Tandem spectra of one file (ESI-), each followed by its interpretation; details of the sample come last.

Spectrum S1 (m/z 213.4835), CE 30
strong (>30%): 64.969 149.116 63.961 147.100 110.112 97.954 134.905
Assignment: No confident match or formula. tR 10.2 min.

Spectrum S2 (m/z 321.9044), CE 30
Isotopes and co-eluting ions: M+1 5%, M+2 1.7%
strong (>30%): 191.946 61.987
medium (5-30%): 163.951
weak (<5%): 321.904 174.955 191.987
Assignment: No confident match or formula. tR 10.1 min.

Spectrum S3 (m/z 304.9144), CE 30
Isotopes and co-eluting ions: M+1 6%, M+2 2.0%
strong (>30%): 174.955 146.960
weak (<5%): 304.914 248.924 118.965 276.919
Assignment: Unknown. tR 10.1 min.

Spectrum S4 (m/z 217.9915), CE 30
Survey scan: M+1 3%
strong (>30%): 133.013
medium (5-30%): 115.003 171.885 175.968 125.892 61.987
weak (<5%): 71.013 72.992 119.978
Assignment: Unassigned. tR 9.8 min.

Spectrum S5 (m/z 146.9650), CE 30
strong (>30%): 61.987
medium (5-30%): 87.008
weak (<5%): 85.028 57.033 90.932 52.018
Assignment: Unassigned. tR 9.7 min.

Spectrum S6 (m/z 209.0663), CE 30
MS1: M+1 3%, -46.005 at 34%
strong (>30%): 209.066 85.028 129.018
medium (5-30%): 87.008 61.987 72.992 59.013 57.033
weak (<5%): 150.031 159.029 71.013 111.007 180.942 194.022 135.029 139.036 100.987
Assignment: Assigned ions: 129.018 C5H5O4-, 87.008 C3H3O3-, 85.028 C4H5O2-, 72.992 C2HO3-, 59.013 C2H3O2-, 57.033 C3H5O-. Composition C7H13O7-; not identified further. tR 9.7 min.

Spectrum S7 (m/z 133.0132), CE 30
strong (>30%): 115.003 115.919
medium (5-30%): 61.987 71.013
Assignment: Assigned ions: 115.003 C4H3O4-, 71.013 C3H3O2-. Composition C4H5O5-; not identified further. May be an in-source fragment. tR 9.8 min.

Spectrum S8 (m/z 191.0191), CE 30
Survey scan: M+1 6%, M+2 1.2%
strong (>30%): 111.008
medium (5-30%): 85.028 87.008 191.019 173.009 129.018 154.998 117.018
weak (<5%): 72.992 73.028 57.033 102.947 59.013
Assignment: The precursor loses H2O (water) to 173.009. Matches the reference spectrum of Citric acid. Formula C6H8O7, ion [M-H]-, structure O=C(O)CC(O)(CC(=O)O)C(=O)O. Alternative with the same formula: Isocitric acid (O=C(O)CC(C(=O)O)C(O)C(=O)O). tR 9.7 min.

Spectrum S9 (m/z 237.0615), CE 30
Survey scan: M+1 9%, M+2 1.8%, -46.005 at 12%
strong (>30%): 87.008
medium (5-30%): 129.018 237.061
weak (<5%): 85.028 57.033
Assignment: Assigned ions: 129.018 C5H5O4-, 87.008 C3H3O3-. Composition C8H13O8-; not identified further. tR 9.7 min.

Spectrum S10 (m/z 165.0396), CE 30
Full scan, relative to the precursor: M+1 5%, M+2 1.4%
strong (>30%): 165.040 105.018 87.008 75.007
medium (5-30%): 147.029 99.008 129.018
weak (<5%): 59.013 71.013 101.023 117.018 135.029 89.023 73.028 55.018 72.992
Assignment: Main product ions: 105.018 C3H5O4-, 87.008 C3H3O3-. Composition C5H9O6-; not identified further. tR 9.7 min.

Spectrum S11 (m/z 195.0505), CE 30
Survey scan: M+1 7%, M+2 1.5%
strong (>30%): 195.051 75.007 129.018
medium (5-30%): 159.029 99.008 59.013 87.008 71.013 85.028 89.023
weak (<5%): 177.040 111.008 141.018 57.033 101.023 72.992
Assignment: Peaks explained: 159.029 C6H7O5-, 129.018 C5H5O4-, 99.008 C4H3O3-, 87.008 C3H3O3-, 75.007 C2H3O3-, 59.013 C2H3O2-. [M-H]- of C6H12O7. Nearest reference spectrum Gluconic acid, O=C(O)C(O)C(O)C(O)C(O)CO; the fit is partial, so an isomer is as likely. tR 9.7 min.

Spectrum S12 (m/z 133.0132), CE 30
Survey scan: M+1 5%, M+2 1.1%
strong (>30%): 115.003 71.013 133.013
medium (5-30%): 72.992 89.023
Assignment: Fragments: 115.003 C4H3O4-, 71.013 C3H3O2-. Composition C4H5O5-; not identified further. May be an in-source fragment. tR 9.7 min.

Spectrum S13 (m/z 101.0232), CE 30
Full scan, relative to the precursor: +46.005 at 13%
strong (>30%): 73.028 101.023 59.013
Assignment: Fragment formulas: 73.028 C3H5O2-, 59.013 C2H3O2-. Composition C4H5O3-; not identified further. tR 9.9 min.

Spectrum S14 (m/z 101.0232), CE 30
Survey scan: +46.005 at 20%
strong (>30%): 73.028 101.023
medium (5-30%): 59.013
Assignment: Assigned ions: 73.028 C3H5O2-, 59.013 C2H3O2-. Composition C4H5O3-; not identified further. tR 10.3 min.

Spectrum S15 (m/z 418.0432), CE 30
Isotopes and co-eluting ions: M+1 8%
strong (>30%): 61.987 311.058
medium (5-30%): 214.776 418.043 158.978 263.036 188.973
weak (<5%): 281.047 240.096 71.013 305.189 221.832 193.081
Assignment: Not annotated. tR 10.0 min.

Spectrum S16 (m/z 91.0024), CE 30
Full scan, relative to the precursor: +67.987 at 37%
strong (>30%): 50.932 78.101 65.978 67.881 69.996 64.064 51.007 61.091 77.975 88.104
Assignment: Unknown. tR 9.9 min.

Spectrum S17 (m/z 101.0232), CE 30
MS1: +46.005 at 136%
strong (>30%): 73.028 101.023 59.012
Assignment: Fragments: 73.028 C3H5O2-, 59.012 C2H3O2-. Composition C4H5O3-; not identified further. tR 9.7 min.

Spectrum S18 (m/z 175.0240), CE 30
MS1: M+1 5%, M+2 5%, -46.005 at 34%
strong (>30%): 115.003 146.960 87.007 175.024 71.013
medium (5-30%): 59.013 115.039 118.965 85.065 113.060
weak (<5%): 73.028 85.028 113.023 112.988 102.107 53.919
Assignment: Composition C6H7O6-; not identified further. tR 9.7 min.

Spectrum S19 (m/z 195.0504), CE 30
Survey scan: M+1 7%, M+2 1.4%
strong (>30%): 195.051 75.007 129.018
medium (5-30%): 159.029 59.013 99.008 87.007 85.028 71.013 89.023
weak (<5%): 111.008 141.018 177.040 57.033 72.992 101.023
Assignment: Fragments: 159.029 C6H7O5-, 129.018 C5H5O4-, 99.008 C4H3O3-, 87.007 C3H3O3-, 75.007 C2H3O3-, 59.013 C2H3O2-. Formula C6H12O7, ion [M-H]-. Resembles Gluconic acid (O=C(O)C(O)C(O)C(O)C(O)CO) but not peak for peak; possibly an isomer. tR 9.8 min.

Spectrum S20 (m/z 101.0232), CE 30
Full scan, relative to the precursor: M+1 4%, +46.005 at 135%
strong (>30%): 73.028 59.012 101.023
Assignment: Fragments: 73.028 C3H5O2-, 59.012 C2H3O2-. Composition C4H5O3-; not identified further. tR 9.8 min.

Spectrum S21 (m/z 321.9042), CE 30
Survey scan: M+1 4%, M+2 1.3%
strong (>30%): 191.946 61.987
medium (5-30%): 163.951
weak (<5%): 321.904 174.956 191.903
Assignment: Not annotated. tR 10.2 min.

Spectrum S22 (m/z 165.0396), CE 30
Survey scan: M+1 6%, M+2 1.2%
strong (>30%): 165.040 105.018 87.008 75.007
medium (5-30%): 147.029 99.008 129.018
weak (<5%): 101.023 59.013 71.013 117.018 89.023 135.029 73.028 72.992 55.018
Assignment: Peaks explained: 147.029 C5H7O5-, 105.018 C3H5O4-, 87.008 C3H3O3-, 75.007 C2H3O3-. Composition C5H9O6-; not identified further. tR 9.7 min.

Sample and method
Sample origin: Arabidopsis thaliana
Mass spectrometer: Thermo Q Exactive HF hybrid Orbitrap
Method: HILIC amide, negative mode
Material: plant tissue
Data set: Arabidopsis Nit1 knockout metabolomics
Repository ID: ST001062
